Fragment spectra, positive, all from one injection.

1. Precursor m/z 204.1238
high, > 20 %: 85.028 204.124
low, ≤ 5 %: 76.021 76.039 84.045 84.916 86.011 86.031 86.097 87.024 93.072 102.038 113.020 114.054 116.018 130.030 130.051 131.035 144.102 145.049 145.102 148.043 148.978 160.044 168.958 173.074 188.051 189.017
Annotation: Ion formula C9H18NO4+; adduct and structure open. Estimated probability 1.00. Retention time: 0.4 min.
Peak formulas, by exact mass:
  204.124: C9H18NO4+ (precursor)
  145.049: C6H9O4+
  144.102: C7H14NO2+
  130.051: C5H8NO3+
  85.028: C4H5O2+
  84.045: C4H6NO+
  76.039: C2H6NO2+
Ranked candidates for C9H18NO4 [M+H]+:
  Acetylcarnitine, CC(=O)OC(CC(=O)O)C[N+](C)(C)C, p=0.30
  none of these, p=0.70

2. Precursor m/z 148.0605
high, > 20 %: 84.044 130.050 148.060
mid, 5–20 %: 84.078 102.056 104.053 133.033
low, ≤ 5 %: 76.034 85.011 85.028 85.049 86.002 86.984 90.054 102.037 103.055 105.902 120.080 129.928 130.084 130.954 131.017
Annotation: C5H9NO4, seen as [M+H]+; assigned to glutamic acid, NC(CCC(=O)O)C(=O)O. Estimated probability 0.93. Retention time: 0.4 min.
Peak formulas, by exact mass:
  148.060: C5H10NO4+ (precursor)
  130.050: C5H8NO3+
  102.056: C4H8NO2+
  85.028: C4H5O2+
  84.044: C4H6NO+
Ranked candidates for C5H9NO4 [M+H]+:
  glutamic acid, NC(CCC(=O)O)C(=O)O, p=0.93
  none of these, p=0.07

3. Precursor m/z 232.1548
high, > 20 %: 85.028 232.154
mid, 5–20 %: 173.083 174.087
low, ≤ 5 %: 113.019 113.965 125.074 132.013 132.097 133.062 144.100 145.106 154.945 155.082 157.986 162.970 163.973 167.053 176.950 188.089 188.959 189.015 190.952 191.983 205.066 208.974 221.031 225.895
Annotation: Ion formula C11H22NO4+; adduct and structure open. Estimated probability 1.00. Retention time: 0.4 min.
Peak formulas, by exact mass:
  232.154: C11H22NO4+ (precursor)
  173.083: C8H13O4+
  85.028: C4H5O2+

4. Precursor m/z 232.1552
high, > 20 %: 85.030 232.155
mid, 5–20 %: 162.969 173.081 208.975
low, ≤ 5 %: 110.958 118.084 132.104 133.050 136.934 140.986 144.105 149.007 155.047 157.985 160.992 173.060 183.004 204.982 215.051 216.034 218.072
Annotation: Ion formula C11H22NO4+; adduct and structure open. Estimated probability 0.99. Retention time: 0.4 min.
Peak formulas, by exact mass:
  232.155: C11H22NO4+ (precursor)
  173.081: C8H13O4+
  133.050: C5H9O4+
  85.030: C4H5O2+

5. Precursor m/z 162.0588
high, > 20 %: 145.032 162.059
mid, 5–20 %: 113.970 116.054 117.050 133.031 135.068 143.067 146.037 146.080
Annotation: Likely formula C6H11NO2S ([M+H]+, ion C6H12NO2S+). Estimated probability 0.99. Retention time: 0.6 min.
Peak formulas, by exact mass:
  162.059: C6H12NO2S+ (precursor)
  145.032: C6H9O2S+
  116.054: C5H10NS+
Ranked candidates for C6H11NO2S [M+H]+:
  S-allyl-L-cysteine, C=CCSCC(N)C(=O)O, p=0.35
  NC1(C(=O)O)CCSCC1, p=0.08
  S-1-Propenyl-cysteine, CC=CSCC(N)C(=O)O, p=0.05
  none of these, p=0.52

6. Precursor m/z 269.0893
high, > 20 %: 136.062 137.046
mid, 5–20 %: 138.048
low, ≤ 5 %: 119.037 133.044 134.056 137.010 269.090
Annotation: C10H12N4O5, seen as [M+H]+; assigned to Inosine, O=c1nc[nH]c2c1ncn2C1OC(CO)C(O)C1O. Estimated probability 0.91. Retention time: 0.6 min.
Peak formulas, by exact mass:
  269.090: C10H13N4O5+ (precursor)
  137.046: C5H5N4O+ (piece *n1cnc2c(=O)nc[nH]c21)
  136.062: C4H10NO4+
Ranked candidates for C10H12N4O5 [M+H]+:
  Inosine, O=c1nc[nH]c2c1ncn2C1OC(CO)C(O)C1O, p=0.91
  none of these, p=0.09

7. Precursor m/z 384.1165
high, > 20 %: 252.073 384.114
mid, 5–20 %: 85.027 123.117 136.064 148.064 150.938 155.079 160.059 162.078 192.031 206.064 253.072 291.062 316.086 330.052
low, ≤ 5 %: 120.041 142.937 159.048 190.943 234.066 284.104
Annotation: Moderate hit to S-N6-succinyladenosine, O=C(O)CC(Nc1ncnc2c1ncn2C1OC(CO)C(O)C1O)C(=O)O; C14H17N5O8 as [M+H]+. The formula is firmer than the structure. Retention time: 0.7 min.
Peak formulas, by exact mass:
  384.114: C14H18N5O8+ (precursor)
  252.073: C9H10N5O4+
  162.078: C7H8N5+
  148.064: C8H8N2O+•

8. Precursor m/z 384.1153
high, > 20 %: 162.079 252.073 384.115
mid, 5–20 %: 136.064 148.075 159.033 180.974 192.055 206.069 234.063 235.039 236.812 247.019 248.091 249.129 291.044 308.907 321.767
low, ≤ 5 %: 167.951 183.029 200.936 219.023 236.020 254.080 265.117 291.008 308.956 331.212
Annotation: [M+H]+ of C14H17N5O8. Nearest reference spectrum S-N6-succinyladenosine, O=C(O)CC(Nc1ncnc2c1ncn2C1OC(CO)C(O)C1O)C(=O)O; the fit is partial, so an isomer is as likely. Retention time: 0.7 min.
Peak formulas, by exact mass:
  384.115: C14H18N5O8+ (precursor)
  252.073: C9H10N5O4+

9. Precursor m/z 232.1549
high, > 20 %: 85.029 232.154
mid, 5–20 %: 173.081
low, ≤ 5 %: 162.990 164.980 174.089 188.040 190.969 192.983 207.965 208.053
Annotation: Ion formula C11H22NO4+; adduct and structure open. Estimated probability 1.00. Retention time: 1.5 min.
Peak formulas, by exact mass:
  232.154: C11H22NO4+ (precursor)
  173.081: C8H13O4+
  85.029: C4H5O2+

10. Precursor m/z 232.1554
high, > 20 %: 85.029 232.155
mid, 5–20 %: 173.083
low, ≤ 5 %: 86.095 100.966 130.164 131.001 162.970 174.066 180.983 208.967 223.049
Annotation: Ion formula C11H22NO4+; adduct and structure open. Estimated probability 0.94. Retention time: 1.8 min.
Peak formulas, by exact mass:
  232.155: C11H22NO4+ (precursor)
  85.029: C4H5O2+

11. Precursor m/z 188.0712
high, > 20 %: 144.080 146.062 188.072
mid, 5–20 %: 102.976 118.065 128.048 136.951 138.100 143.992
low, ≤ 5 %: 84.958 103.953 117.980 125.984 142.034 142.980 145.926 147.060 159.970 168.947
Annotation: Ion formula C11H10NO2+; adduct and structure open. Estimated probability 0.99. Retention time: 2.5 min.
Peak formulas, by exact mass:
  188.072: C11H10NO2+ (precursor)
  146.062: C9H8NO+
  144.080: C10H10N+
  118.065: C8H8N+

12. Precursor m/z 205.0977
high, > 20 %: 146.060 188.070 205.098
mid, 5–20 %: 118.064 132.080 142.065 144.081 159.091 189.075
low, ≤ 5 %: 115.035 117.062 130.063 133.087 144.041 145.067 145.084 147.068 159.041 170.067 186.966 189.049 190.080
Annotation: Level 2: Tryptophan | C11H12N2O2 | [M+H]+ | NC(Cc1c[nH]c2ccccc12)C(=O)O The isomer O=C(O)CNCc1c[nH]c2ccccc12 fits about as well. Retention time: 2.7 min.
Peak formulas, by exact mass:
  205.098: C11H13N2O2+ (precursor)
  188.070: C11H10NO2+
  159.091: C10H11N2+
  146.060: C9H8NO+
  144.081: C10H10N+
  142.065: C10H8N+
  132.080: C9H10N+
  118.064: C8H8N+

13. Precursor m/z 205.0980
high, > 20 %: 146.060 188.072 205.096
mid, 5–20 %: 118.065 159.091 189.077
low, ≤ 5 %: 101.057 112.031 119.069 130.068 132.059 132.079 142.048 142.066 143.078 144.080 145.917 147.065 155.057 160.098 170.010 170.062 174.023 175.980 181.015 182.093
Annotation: Tryptophan, C11H12N2O2, [M+H]+, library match (level 2). SMILES NC(Cc1c[nH]c2ccccc12)C(=O)O Alternative with the same formula: O=C(O)CNCc1c[nH]c2ccccc12. Retention time: 2.8 min.
Peak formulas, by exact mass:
  205.096: C11H13N2O2+ (precursor)
  188.072: C11H10NO2+
  159.091: C10H11N2+
  146.060: C9H8NO+
  144.080: C10H10N+
  142.066: C10H8N+
  118.065: C8H8N+

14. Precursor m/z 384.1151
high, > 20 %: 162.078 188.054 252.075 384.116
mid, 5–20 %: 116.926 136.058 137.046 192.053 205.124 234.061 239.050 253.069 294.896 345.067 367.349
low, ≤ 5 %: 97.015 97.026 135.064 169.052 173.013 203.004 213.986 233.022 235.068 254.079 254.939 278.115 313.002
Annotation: [M+H]+ of C14H17N5O8. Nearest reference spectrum S-N6-succinyladenosine, C1(O)C(CO)OC(n2cnc3c(NC(CC(=O)O)C(=O)O)ncnc32)C1O; the fit is partial, so an isomer is as likely. Retention time: 2.8 min.
Peak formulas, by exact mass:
  384.116: C14H18N5O8+ (precursor)
  253.069: C7H13N2O8+
  252.075: C11H12N2O5+•
  192.053: C7H6N5O2+
  162.078: C7H8N5+

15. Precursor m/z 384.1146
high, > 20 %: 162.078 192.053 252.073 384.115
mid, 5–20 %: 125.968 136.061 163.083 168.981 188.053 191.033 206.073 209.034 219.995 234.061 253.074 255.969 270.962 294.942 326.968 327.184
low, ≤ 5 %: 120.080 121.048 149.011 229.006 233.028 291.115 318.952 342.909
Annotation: [M+H]+ of C14H17N5O8. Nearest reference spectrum S-N6-succinyladenosine, O=C(O)CC(Nc1ncnc2c1ncn2C1OC(CO)C(O)C1O)C(=O)O; the fit is partial, so an isomer is as likely. Retention time: 2.8 min.
Peak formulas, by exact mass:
  384.115: C14H18N5O8+ (precursor)
  252.073: C9H10N5O4+
  162.078: C7H8N5+

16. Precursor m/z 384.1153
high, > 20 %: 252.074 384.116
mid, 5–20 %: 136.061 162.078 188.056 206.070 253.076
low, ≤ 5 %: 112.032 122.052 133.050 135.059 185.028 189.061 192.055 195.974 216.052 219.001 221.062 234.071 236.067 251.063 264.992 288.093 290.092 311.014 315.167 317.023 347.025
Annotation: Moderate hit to S-N6-succinyladenosine, C1(CO)OC(n2cnc3c(NC(CC(=O)O)C(=O)O)ncnc32)C(O)C1O; C14H17N5O8 as [M+H]+. The formula is firmer than the structure. Retention time: 2.9 min.
Peak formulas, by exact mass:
  384.116: C14H18N5O8+ (precursor)
  252.074: C9H10N5O4+
  234.071: C7H12N3O6+
  162.078: C7H8N5+

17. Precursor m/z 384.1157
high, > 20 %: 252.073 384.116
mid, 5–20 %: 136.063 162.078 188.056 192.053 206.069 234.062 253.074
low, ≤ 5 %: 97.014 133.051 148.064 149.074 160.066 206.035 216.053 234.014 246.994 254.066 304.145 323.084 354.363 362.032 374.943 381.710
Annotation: Level 2: S-N6-succinyladenosine | C14H17N5O8 | [M+H]+ | O=C(O)CC(Nc1ncnc2c1ncn2C1OC(CO)C(O)C1O)C(=O)O No standard was run, so an isomer is possible. Retention time: 2.9 min.
Peak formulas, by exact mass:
  384.116: C14H18N5O8+ (precursor)
  252.073: C9H10N5O4+ (piece *n1cnc2c(NC(CC(=O)O)C(=O)O)ncnc21)
  216.053: C9H6N5O2+
  206.069: C8H8N5O2+
  192.053: C7H6N5O2+
  162.078: C7H8N5+

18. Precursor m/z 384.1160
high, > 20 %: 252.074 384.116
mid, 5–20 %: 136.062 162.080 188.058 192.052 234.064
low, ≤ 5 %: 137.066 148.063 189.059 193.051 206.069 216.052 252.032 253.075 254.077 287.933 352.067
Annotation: Level 2: S-N6-succinyladenosine | C14H17N5O8 | [M+H]+ | O=C(O)CC(Nc1ncnc2c1ncn2C1OC(CO)C(O)C1O)C(=O)O. Retention time: 2.9 min.
Peak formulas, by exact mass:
  384.116: C14H18N5O8+ (precursor)
  252.074: C9H10N5O4+ (piece *n1cnc2c(NC(CC(=O)O)C(=O)O)ncnc21)
  192.052: C7H6N5O2+
  188.058: C8H6N5O+
  162.080: C9H10N2O+•
  148.063: C6H6N5+
  136.062: C5H6N5+ protonated adenine

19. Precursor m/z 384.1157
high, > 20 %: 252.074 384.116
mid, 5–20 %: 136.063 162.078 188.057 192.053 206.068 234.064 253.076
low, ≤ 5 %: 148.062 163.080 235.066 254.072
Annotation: [M+H]+ of S-N6-succinyladenosine (C14H17N5O8); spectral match. O=C(O)CC(Nc1ncnc2c1ncn2C1OC(CO)C(O)C1O)C(=O)O No standard was run, so an isomer is possible. Retention time: 3.0 min.
Peak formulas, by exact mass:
  384.116: C14H18N5O8+ (precursor)
  252.074: C9H10N5O4+ (piece *n1cnc2c(NC(CC(=O)O)C(=O)O)ncnc21)
  192.053: C7H6N5O2+
  188.057: C8H6N5O+
  162.078: C7H8N5+
  148.062: C6H6N5+
  136.063: C5H6N5+ protonated adenine

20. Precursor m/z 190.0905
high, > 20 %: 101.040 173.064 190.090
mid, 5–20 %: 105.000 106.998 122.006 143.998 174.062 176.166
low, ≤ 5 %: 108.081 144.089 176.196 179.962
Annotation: Likely formula C8H15NO2S ([M+H]+, ion C8H16NO2S+). Estimated probability 0.98. Retention time: 3.3 min.
Peak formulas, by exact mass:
  190.090: C8H16NO2S+ (precursor)
  173.064: C8H13O2S+
  108.081: C7H10N+
  105.000: C3H5O2S+
  101.040: C8H5+

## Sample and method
Source: Mus musculus
Mass spectrometer: maXis
Preparation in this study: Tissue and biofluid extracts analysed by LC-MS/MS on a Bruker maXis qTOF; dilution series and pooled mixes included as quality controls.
Run details: material: fetal liver; treatment: saline, no Streptococcus
Study: CalTech murine model autism study 2nd set
Repository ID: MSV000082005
